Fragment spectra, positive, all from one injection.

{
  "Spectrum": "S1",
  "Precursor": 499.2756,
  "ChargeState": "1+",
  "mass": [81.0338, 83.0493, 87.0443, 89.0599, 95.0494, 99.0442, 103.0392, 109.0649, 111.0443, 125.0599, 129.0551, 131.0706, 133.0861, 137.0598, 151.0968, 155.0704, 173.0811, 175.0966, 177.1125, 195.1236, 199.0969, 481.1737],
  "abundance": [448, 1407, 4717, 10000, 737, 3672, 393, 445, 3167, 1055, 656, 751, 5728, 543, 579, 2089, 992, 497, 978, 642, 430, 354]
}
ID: Likely formula C22H42O12 ([M+H]+, ion C22H43O12+). (p = 0.91). Retention 4.0 min.
Ranked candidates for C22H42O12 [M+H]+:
  OCCOCCOCCOCCOC1COC2C(OCCOCCOCCOCCO)COC12, p=0.43
  O=C(CCCCC(=O)OCCOCCOCCOCCO)OCCOCCOCCOCCO, p=0.11
  other, p=0.46
Annotated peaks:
  81.0338: C5H5O+
  83.0493: C5H7O+
  87.0443: C4H7O2+
  89.0599: C4H9O2+
  95.0494: C6H7O+
  99.0442: C5H7O2+
  109.0649: C7H9O+
  111.0443: C6H7O2+
  125.0599: C7H9O2+
  129.0551: C6H9O3+
  131.0706: C6H11O3+
  137.0598: C8H9O2+
  151.0968: C6H15O4+
  155.0704: C8H11O3+
  173.0811: C8H13O4+
  175.0966: C8H15O4+
  177.1125: C8H17O4+
  195.1236: C8H19O5+
  199.0969: C10H15O4+

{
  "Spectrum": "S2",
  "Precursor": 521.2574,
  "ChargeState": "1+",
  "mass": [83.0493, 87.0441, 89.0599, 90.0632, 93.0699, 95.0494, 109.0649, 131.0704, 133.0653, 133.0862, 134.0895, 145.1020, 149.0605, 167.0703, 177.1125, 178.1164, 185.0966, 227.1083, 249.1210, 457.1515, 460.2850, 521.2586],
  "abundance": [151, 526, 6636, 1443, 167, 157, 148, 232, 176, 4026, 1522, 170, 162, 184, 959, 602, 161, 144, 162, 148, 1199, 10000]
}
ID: Likely formula C22H42O12 ([M+Na]+, ion C22H42NaO12+). Another ion of the same compound would help confirm this. (p = 0.91). Retention 4.0 min.
Annotated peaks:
  87.0441: C4H7O2+
  89.0599: C4H9O2+
  177.1125: C8H17O4+
  521.2586: C22H42NaO12+ (precursor)

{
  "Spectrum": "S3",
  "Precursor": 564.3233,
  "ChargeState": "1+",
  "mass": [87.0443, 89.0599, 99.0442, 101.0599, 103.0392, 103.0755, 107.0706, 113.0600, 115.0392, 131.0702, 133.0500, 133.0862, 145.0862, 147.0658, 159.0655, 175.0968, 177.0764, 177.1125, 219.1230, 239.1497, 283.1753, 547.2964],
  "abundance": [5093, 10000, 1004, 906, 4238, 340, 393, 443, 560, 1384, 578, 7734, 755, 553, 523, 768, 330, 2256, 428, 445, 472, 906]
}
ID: Likely formula C23H46O14 ([M+NH4]+, ion C23H50NO14+). Likely class: Glycerolipids. (p = 0.99). Retention 4.1 min.
Annotated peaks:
  87.0443: C4H7O2+
  89.0599: C4H9O2+
  99.0442: C5H7O2+
  101.0599: C5H9O2+
  103.0392: C4H7O3+
  113.0600: C6H9O2+
  115.0392: C5H7O3+
  131.0702: C6H11O3+
  133.0500: C5H9O4+
  145.0862: C7H13O3+
  147.0658: C6H11O4+
  159.0655: C7H11O4+
  175.0968: C8H15O4+
  177.1125: C8H17O4+
  219.1230: C10H19O5+
  239.1497: C10H23O6+
  283.1753: C12H27O7+
  547.2964: C23H47O14+ (NH3 lost)

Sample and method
Source given for the study: environmental samples
MS platform: Q Exactive
Preparation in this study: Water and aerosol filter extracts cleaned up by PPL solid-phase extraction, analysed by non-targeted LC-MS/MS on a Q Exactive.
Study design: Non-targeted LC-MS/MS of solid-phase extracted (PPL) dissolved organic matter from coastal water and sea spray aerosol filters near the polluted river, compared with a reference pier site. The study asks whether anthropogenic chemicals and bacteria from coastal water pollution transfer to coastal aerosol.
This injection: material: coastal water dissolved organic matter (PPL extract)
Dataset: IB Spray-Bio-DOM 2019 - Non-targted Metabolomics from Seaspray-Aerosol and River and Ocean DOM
